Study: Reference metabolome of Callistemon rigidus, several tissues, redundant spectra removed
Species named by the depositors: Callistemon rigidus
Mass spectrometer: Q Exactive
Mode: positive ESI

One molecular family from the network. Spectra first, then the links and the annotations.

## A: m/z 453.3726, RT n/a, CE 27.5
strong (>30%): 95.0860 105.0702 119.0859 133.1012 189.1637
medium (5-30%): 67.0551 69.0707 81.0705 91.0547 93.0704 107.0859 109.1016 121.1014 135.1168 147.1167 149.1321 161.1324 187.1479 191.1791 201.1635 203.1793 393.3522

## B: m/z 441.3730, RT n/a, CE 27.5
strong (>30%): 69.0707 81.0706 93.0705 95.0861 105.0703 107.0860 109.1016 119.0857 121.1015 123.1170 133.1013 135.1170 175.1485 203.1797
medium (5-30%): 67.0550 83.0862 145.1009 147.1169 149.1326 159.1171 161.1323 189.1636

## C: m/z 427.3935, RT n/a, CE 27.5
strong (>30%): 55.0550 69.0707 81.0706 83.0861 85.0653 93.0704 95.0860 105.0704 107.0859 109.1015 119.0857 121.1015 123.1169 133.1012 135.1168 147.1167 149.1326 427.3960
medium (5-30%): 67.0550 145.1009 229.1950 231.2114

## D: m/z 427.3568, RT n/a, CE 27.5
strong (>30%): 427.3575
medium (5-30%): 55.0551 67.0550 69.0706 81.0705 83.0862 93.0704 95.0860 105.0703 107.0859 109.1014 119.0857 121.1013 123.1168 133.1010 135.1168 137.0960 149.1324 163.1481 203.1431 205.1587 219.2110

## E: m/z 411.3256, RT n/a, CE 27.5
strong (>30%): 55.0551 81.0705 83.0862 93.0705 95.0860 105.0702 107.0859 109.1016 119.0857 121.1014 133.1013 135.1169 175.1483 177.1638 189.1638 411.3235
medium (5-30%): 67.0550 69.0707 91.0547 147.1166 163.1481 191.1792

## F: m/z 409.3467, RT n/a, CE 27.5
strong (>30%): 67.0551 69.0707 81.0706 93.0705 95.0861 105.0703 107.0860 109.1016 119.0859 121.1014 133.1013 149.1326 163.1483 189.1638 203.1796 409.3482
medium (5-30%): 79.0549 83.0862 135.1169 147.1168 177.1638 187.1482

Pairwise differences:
B = F +CH4O (32.0263)
B = C +O -H2 (13.9795)
B = D +CH2 (14.0162)
E = F +O -CH2 (1.9789)
A = F +C2H4O (44.0259)

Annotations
B: Neutral formula C30H52O4 ([M+H-2H2O]+); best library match Protopanaxatriol, SMILES CC(C)=CCCC(C)(O)C1CCC2(C)C1C(O)CC1C3(C)CCC(O)C(C)(C)C3C(O)CC12C.
F: The ion is C29H45O+.
C: Assigned ions: 95.0860 C7H11+, 85.0653 C5H9O+, 81.0706 C6H9+, 69.0707 C5H9+. Ion C30H51O+, likely [M+H]+ of C30H50O; structure open. Class: Prenol lipids.
D: Level 3: related to the [M+H-H2O]+ ion of Dipterocarpol, CC(C)=CCCC(C)(O)C1CCC2(C)C1CCC1C3(C)CCC(=O)C(C)(C)C3CCC12C, with +O -CH2 (+1.9793 Da). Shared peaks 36, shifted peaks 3. That gives C29H47O2+. The formula is firmer than the structure.
E: Fragment formulas: 189.1638 C14H21+, 121.1014 C9H13+, 119.0857 C9H11+, 107.0859 C8H11+, 95.0860 C7H11+, 83.0862 C6H11+. Level 3: related to the [M+H-H2O]+ ion of Ursolic acid, CC1CCC2(C(=O)O)CCC3(C)C(=CCC4C5(C)CCC(O)C(C)(C)C5CCC43C)C2C1C, with -C2H4 (-28.0313 Da). (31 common, 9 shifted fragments) That gives C28H43O2+.
A: The ion is C31H49O2+.
